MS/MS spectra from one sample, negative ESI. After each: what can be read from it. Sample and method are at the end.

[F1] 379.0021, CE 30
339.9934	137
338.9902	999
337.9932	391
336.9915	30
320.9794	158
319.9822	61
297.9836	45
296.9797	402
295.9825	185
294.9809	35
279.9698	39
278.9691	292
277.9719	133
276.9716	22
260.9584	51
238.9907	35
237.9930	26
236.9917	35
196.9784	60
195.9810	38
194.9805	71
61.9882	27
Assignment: Not annotated. Retention time: 0.3 min.

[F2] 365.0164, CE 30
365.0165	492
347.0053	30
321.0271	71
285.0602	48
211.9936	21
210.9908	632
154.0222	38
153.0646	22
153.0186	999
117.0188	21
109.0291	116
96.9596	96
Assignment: Composition C12H13O11S-; not identified further. Confidence 1.00. Retention time: 0.5 min.
Annotated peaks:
- 365.0165: precursor
- 321.0271: C11H13O9S- (CO2 lost)
- 285.0602: C12H13O8- (SO3 lost)
- 210.9908: C5H7O7S-
- 153.0186: C7H5O4-
- 109.0291: C6H5O2-
- 96.9596: HO4S-

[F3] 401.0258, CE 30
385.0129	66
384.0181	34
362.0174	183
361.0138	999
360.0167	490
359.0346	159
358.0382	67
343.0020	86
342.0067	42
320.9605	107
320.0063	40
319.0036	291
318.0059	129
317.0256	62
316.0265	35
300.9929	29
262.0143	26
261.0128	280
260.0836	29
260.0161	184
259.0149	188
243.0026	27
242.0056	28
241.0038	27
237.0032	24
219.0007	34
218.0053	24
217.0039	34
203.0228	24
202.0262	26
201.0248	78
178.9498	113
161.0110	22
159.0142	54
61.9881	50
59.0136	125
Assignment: Unassigned. Retention time: 0.3 min.

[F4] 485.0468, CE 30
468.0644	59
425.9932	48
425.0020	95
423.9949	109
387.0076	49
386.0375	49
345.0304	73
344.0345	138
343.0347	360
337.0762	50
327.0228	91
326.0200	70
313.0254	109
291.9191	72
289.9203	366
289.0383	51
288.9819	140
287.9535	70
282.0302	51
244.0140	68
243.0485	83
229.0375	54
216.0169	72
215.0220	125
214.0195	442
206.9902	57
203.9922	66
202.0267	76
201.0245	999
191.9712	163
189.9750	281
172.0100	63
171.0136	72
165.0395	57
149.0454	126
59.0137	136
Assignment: Unknown. Retention time: 0.4 min.

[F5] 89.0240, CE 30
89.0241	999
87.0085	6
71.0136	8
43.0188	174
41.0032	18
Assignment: Composition C3H5O3-; not identified further. May be an in-source fragment. Confidence 1.00. Retention time: 0.4 min.
Annotated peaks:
- 89.0241: precursor
- 71.0136: C3H3O2- (H2O lost)
- 43.0188: C2H3O- (CH2O2 lost)
- 41.0032: C2HO- (CH4O2 lost)

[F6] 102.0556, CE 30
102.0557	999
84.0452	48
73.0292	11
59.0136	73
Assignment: Composition C4H8NO2-; not identified further. May be an in-source fragment. Confidence 1.00. Retention time: 0.4 min.
Annotated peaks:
- 102.0557: precursor
- 84.0452: C4H6NO- (H2O lost)
- 73.0292: C3H5O2- (CH3N lost)
- 59.0136: C2H3O2- (C2H5N lost)

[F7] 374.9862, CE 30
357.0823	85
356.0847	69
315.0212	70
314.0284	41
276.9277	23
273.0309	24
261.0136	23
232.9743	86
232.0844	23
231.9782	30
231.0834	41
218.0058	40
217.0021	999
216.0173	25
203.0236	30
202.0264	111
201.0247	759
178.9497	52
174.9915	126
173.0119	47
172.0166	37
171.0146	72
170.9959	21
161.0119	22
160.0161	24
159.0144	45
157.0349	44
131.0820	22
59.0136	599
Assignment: No confident match or formula. Retention time: 0.3 min.

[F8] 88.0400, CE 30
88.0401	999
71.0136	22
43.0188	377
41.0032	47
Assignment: Composition C3H6NO2-; not identified further. Confidence 1.00. Retention time: 0.4 min.
Annotated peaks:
- 88.0401: precursor
- 71.0136: C3H3O2- (NH3 lost)
- 43.0188: C2H3O- (CH3NO lost)
- 41.0032: C2HO- (CH5NO lost)

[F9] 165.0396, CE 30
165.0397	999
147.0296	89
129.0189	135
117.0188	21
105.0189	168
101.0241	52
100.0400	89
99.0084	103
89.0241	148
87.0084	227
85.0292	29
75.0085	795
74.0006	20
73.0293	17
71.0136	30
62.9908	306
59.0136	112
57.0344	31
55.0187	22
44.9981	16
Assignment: Composition C5H9O6-; not identified further. Likely class: Organooxygen compounds. Confidence 1.00. Retention time: 0.4 min.
Annotated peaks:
- 165.0397: precursor
- 147.0296: C5H7O5- (H2O lost)
- 129.0189: C5H5O4- (2 H2O lost)
- 105.0189: C3H5O4- (C2H4O2 lost)
- 101.0241: C4H5O3- (CH2O2 + H2O lost)
- 99.0084: C4H3O3- (CH6O3 lost)
- 89.0241: C3H5O3- (C2H4O3 lost)
- 87.0084: C3H3O3- (C2H6O3 lost)
- 75.0085: C2H3O3- (C3H6O3 lost)
- 59.0136: C2H3O2-

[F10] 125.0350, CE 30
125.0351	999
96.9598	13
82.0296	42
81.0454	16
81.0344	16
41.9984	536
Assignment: C5H5N2O2-; most likely C5H6N2O2 as [M-H]-. No structure assigned. Confidence 0.98. Retention time: 0.5 min.
Chance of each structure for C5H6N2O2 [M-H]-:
- Thymine, Cc1cnc(O)nc1O (0.30)
- 6-methyl-1H-pyrimidine-2,4-dione, Cc1cc(=O)[nH]c(=O)[nH]1 (0.12)
- 4-ethenyl-5-hydroxy-1,3-dihydroimidazol-2-one, C=Cc1[nH]c(=O)[nH]c1O (0.07)
- something else (0.51)
Annotated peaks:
- 125.0351: precursor
- 82.0296: C4H4NO- (HNCO lost)
- 41.9984: CNO- (C4H5NO lost)

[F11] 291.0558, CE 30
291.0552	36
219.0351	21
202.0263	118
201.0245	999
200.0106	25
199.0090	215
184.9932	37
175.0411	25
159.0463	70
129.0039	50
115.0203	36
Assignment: Not annotated. Retention time: 0.4 min.

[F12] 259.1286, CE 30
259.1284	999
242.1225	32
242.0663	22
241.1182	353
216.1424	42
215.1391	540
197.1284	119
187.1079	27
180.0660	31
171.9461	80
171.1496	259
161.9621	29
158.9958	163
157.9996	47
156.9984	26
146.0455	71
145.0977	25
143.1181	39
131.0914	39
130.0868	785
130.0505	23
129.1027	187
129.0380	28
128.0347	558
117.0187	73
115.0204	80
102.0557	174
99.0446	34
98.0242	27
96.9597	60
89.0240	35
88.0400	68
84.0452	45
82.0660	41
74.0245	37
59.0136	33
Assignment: Composition C11H19N2O5-; not identified further. Likely class: Carboxylic acids and derivatives. Confidence 1.00. Retention time: 0.5 min.
Annotated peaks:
- 259.1284: precursor
- 241.1182: C11H17N2O4- (H2O lost)
- 215.1391: C10H19N2O3- (CO2 lost)
- 197.1284: C10H17N2O2- (CH2O3 lost)
- 171.1496: C9H19N2O- (C2O4 lost)
- 146.0455: C5H8NO4-
- 143.1181: C7H15N2O-
- 130.0868: C6H12NO2-
- 129.1027: C6H13N2O-
- 128.0347: C5H6NO3-
- 117.0187: C4H5O4-
- 102.0557: C4H8NO2-
- 99.0446: C5H7O2-
- 89.0240: C3H5O3-
- 88.0400: C3H6NO2-
- 84.0452: C4H6NO-
- 82.0660: C5H8N-
- 74.0245: C2H4NO2-
- 59.0136: C2H3O2-

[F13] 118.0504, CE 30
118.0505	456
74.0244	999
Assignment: C4H8NO3-; most likely C4H9NO3 as [M-H]-. No structure assigned. Confidence 0.98. Retention time: 0.4 min.
Chance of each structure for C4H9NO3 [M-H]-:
- threonine, CC(O)C(N)C(=O)O (0.16)
- O-methylserine, COCC(N)C(=O)O (0.08)
- something else (0.76)
Annotated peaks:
- 118.0505: precursor
- 74.0244: C2H4NO2- (C2H4O lost)

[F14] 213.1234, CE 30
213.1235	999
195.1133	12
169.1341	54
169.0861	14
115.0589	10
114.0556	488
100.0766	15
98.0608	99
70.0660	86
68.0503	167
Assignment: Composition C10H17N2O3-; not identified further. Likely class: Carboxylic acids and derivatives. Confidence 1.00. Retention time: 0.5 min.
Annotated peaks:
- 213.1235: precursor
- 169.1341: C9H17N2O- (CO2 lost)
- 114.0556: C5H8NO2- (C5H9NO lost)
- 98.0608: C5H8NO-
- 70.0660: C4H8N-
- 68.0503: C4H6N-

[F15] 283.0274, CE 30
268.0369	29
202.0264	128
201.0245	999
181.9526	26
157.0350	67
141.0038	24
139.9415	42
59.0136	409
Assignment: No annotation. Retention time: 0.3 min.

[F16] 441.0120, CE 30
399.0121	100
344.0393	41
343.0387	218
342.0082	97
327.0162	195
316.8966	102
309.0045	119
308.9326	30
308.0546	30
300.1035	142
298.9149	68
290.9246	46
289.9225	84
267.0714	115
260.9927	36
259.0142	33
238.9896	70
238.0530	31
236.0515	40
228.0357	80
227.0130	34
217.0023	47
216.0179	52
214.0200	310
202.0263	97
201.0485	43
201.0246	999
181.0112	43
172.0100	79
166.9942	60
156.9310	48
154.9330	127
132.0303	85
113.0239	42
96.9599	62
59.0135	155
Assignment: Unassigned. Retention time: 0.3 min.

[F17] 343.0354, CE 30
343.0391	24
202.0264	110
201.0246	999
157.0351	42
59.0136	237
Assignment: No annotation. Retention time: 0.3 min.

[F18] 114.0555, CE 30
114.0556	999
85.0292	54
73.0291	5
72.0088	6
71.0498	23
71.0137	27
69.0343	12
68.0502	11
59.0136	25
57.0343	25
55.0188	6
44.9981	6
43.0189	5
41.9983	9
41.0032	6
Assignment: Composition C5H8NO2-; not identified further. Likely class: Carboxylic acids and derivatives. Confidence 1.00. Retention time: 0.3 min.
Annotated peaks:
- 114.0556: precursor
- 85.0292: C4H5O2- (CH3N lost)
- 73.0291: C3H5O2- (C2H3N lost)
- 72.0088: C2H2NO2- (C3H6 lost)
- 71.0498: C4H7O- (HNCO lost)
- 71.0137: C3H3O2- (C2H5N lost)
- 69.0343: C4H5O- (CH3NO lost)
- 68.0502: C4H6N- (CH2O2 lost)
- 59.0136: C2H3O2- (C3H5N lost)
- 57.0343: C3H5O- (C2H3NO lost)
- 55.0188: C3H3O- (C2H5NO lost)
- 44.9981: CHO2- (C4H7N lost)
- 43.0189: C2H3O- (C3H5NO lost)
- 41.9983: CNO- (C4H8O lost)
- 41.0032: C2HO- (C3H7NO lost)

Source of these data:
Organism: Medicago sativa (alfalfa silage)
Mass spectrometer: Thermo Orbitrap Exploris 120
Treatment: no inoculation (water spray control)
Material: alfalfa silage
Method: negative mode
Sample: sample source: CK Silage; chromatography: Reversed phase; Phenomenex Kinetex HILIC (50 x 2.1 mm, 2.6 μm)
Title: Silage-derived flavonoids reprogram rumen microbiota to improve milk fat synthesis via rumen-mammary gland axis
